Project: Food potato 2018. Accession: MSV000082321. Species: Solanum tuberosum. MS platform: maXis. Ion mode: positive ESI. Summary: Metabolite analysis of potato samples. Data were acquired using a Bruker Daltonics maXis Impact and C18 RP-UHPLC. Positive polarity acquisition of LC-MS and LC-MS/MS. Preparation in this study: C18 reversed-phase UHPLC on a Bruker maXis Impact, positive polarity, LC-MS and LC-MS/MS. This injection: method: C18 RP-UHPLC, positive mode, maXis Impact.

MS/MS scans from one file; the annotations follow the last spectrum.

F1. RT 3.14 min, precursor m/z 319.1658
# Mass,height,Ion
319.165,999,precursor
107.050,648,C7H7O+
229.134,630,C14H17N2O+ (C3H6O3 lost)
122.084,454,C7H10N2+•
283.144,429,C17H19N2O2+ (2 H2O lost)
241.134,428,C15H17N2O+ (C2H6O3 lost)
177.102,380,C10H13N2O+
301.155,310,C17H21N2O3+ (H2O lost)
195.113,238,C10H15N2O2+
135.092,230,C8H11N2+
123.091,159,C7H11N2+
149.107,158,C9H13N2+
147.090,149,
151.088,128,
121.076,111,C7H9N2+
159.092,105,C10H11N2+
271.143,95,C16H19N2O2+ (CH4O2 lost)
230.137,79,
134.086,76,
284.145,76,
257.129,72,C15H17N2O2+ (C2H6O2 lost)
165.102,70,C9H13N2O+
F2. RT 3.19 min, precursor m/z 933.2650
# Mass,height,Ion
317.066,999,C16H13O7+
318.069,171,
479.119,165,C22H23O12+
771.213,151,C37H39O18+
933.266,100,precursor
772.217,66,
480.122,41,
319.072,26,
F3. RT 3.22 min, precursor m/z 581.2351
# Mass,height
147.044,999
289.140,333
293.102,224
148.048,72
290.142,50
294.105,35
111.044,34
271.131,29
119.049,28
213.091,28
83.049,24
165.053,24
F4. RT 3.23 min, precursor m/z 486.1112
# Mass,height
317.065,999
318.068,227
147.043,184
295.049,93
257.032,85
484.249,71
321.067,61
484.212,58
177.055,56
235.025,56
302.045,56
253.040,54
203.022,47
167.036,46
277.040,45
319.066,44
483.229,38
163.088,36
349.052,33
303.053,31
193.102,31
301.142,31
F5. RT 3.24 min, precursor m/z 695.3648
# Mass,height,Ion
695.364,999,precursor
222.113,347,C12H16NO3+
293.186,163,C16H25N2O3+
147.044,99,C9H7O2+
317.067,69,C17H9N4O3+
223.116,58,
531.317,47,C28H43N4O6+
457.235,44,
294.189,33,
293.103,29,
693.254,21,
221.125,20,
474.264,19,C30H36NO4+
693.346,19,
513.309,18,
678.335,18,
318.069,17,
532.316,16,C32H42N3O4+
236.125,16,C8H18N3O5+
167.033,15,C8H7O4+
402.179,13,
165.054,13,
F6. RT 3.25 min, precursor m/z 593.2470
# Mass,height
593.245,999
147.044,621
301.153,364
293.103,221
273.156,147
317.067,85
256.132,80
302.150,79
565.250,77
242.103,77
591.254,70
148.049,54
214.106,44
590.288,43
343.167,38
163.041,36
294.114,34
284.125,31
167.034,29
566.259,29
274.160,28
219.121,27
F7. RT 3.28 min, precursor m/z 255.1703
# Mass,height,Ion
165.139,999,C10H17N2+ (C3H6O3 lost)
219.150,836,C13H19N2O+ (2 H2O lost)
177.139,800,C11H17N2+ (C2H6O3 lost)
255.171,583,precursor
191.154,530,C12H19N2+ (CH2O2 + H2O lost)
122.084,477,C7H10N2+•
148.099,474,C9H12N2+•
147.091,332,
164.130,332,C10H16N2+•
237.160,284,C13H21N2O2+ (H2O lost)
121.076,241,C7H9N2+
123.091,230,C7H11N2+
135.091,202,C8H11N2+
134.083,193,
207.149,187,C12H19N2O+ (CH4O2 lost)
149.107,187,C9H13N2+
213.123,170,C10H17N2O3+ (C3H6 lost)
176.095,162,C10H12N2O+•
193.134,151,C11H17N2O+ (C2H6O2 lost)
151.086,104,C8H11N2O+
189.140,103,C12H17N2+ (CH6O3 lost)
177.102,95,C10H13N2O+ (C3H10O2 lost)
F8. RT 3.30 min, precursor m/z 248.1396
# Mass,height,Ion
147.079,999,C8H9N3+•
202.134,815,C12H16N3+ (CH2O2 lost)
160.087,385,C9H10N3+ (C4H8O2 lost)
148.086,379,C8H10N3+
146.071,354,C8H8N3+
248.140,237,precursor
121.075,106,C7H9N2+
203.137,94,
133.067,74,
204.148,55,
191.155,46,
94.064,44,C6H8N+
145.079,43,
149.092,39,
119.062,38,
188.118,38,
187.111,36,
135.091,33,
174.079,29,
230.135,29,
149.070,29,
161.094,28,
F9. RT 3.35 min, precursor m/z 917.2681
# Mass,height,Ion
301.071,999,C16H13O6+
755.217,169,C37H39O17+
302.075,168,
463.124,142,C22H23O11+
917.267,82,precursor
756.223,64,
271.060,55,C15H11O5+
147.044,51,C9H7O2+
293.103,47,C15H17O6+
317.067,42,C16H13O7+
464.127,31,
303.076,30,
F10. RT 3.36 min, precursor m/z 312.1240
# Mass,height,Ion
145.028,999,C9H5O2+
177.055,892,C10H9O3+
117.034,271,C8H5O+
149.060,210,C9H9O2+
178.058,86,
146.032,79,
109.076,58,
195.113,57,
181.098,53,
84.082,44,C5H10N+
134.036,30,
89.040,29,
153.102,24,
139.050,20,
165.105,20,
F11. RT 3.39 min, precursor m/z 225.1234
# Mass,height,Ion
136.112,999,C9H14N+ (C2H3NO3 lost)
182.118,270,C10H16NO2+ (HNCO lost)
208.096,100,C11H14NO3+ (NH3 lost)
137.114,98,
108.045,85,C6H6NO+
94.065,84,C6H8N+
121.089,83,
82.065,80,C5H8N+
108.081,46,C7H10N+
80.050,42,C5H6N+
154.123,26,
126.057,21,
225.125,21,precursor
F12. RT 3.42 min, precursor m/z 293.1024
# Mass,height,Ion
147.044,999,C9H7O2+
119.049,285,C8H7O+
274.073,128,
231.117,105,
148.047,87,
107.049,70,C7H7O+
236.120,59,
291.155,59,
273.159,56,
134.060,51,
209.101,51,
256.064,50,
190.054,50,
206.111,49,
261.126,49,
207.115,48,
F13. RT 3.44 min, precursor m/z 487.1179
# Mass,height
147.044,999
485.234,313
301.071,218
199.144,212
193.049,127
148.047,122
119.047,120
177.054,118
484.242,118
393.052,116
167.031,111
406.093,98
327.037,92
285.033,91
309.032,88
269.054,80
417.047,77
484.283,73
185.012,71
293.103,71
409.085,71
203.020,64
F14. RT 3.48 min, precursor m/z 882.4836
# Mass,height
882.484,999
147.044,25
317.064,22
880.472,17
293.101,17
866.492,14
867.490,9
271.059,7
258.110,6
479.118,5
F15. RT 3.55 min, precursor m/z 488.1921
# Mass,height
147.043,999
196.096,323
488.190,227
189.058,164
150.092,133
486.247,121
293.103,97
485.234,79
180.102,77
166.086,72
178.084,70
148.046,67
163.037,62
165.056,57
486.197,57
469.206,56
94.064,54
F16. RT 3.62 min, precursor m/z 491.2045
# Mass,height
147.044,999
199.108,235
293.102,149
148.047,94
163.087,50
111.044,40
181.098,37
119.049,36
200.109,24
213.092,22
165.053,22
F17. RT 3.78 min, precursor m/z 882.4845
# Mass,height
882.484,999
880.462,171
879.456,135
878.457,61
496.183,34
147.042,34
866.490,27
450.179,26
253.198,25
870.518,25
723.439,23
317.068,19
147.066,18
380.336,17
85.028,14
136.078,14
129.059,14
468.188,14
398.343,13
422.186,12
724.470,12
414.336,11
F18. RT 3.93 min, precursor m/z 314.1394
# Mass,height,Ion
177.054,999,C10H9O3+
145.028,826,C9H5O2+
121.065,667,C8H9O+
117.033,241,C8H5O+
149.058,145,
103.055,94,C8H7+
122.070,91,
146.031,65,
178.057,62,
93.068,59,
91.055,52,C7H7+ benzyl/tropylium
194.080,33,C10H12NO3+
314.142,28,precursor
89.038,26,C7H5+
136.051,20,
F19. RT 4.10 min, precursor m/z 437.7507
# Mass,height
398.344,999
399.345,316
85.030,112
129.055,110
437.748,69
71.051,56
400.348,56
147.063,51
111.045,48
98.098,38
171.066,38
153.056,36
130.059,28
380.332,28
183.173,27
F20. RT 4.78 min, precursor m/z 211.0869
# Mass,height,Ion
169.076,999,C11H9N2+ (C2H2O lost)
211.087,728,precursor
193.075,672,
167.060,161,C11H7N2+ (C2H4O lost)
194.078,109,
168.067,104,
170.079,100,
192.069,97,
185.072,88,C11H9N2O+ (C2H2 lost)
140.050,77,
183.055,53,
166.064,34,
142.070,31,
115.051,27,
F21. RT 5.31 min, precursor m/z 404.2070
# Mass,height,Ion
105.070,999,C8H9+
121.064,832,C8H9O+
119.048,178,C8H7O+
93.071,174,C7H9+
129.054,140,C6H9O3+
111.044,80,C6H7O2+
122.068,79,
106.074,78,
147.064,53,C6H11O4+
83.050,28,
91.055,28,
69.036,27,
267.122,24,
85.031,23,

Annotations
F1 (319.1658): C17H23N2O4+; most likely C17H22N2O4 as [M+H]+. No structure assigned.
F2 (933.2650): Putatively Petunidin-3-coumaroyl rutinoside-5-glucoside (C43H49O23, [M]+): COc1cc(-c2[o+]c3cc(O)cc(OC4OC(CO)C(O)C(O)C4O)c3cc2OC2OC(COC3OC(C)C(OC(=O)C=Cc4ccc(O)cc4)C(O)C3O)C(O)C(O)C2O)cc(O)c1O Regioisomers cannot be ruled out by MS2. Compound class: Flavonoids.
F3 (581.2351): Unassigned.
F4 (486.1112): Not annotated.
F5 (695.3648): C37H51N4O9+; most likely C37H50N4O9 as [M+H]+. No structure assigned. Class: Phenols.
Ranked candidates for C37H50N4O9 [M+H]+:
- 19% NCCCN(CCCCN(CCCNC(=O)CCc1ccc(O)c(O)c1)C(=O)CCc1ccc(O)c(O)c1)C(=O)CCc1ccc(O)c(O)c1
- 19% O=C(CCc1ccc(O)c(O)c1)NCCCNCCCCN(CCCNC(=O)CCc1ccc(O)c(O)c1)C(=O)CCc1ccc(O)c(O)c1 (in silico)
- 62% something else
F6 (593.2470): Unknown.
F7 (255.1703): C13H23N2O3+; most likely C13H22N2O3 as [M+H]+. No structure assigned.
F8 (248.1396): C13H18N3O2+; most likely C13H17N3O2 as [M+H]+. No structure assigned.
F9 (917.2681): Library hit: COc1cc(-c2[o+]c3cccc(OC4OC(CO)C(O)C(O)C4O)c3cc2OC2OC(COC3OC(C)C(OC(=O)C=Cc4ccc(O)cc4)C(O)C3O)C(O)C(O)C2O)cc(O)c1O; C43H49O22; [M]+. Stereochemistry is not determined.
F10 (312.1240): Composition C18H18NO4+; not identified further.
F11 (225.1234): C11H17N2O3+; most likely C11H16N2O3 as [M+H]+. No structure assigned. Class: Carboxylic acids and derivatives.
F12 (293.1024): Composition C15H17O6+; not identified further.
F13 (487.1179): Unassigned.
F14 (882.4836): Unassigned.
F15 (488.1921): No annotation.
F16 (491.2045): Unknown.
F17 (882.4845): No annotation.
F18 (314.1394): [M+H]+ of feruloyltyramine (C18H19NO4); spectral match. COc1cc(C=CC(O)=NCCc2ccc(O)cc2)ccc1O. Belongs to Phenols.
F19 (437.7507): Not annotated.
F20 (211.0869): [M+H]+ of 1-acetyl beta carboline (C13H10N2O); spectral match. CC(=O)c1nccc2c1[nH]c1ccccc12
F21 (404.2070): Composition C22H30NO6+; not identified further.
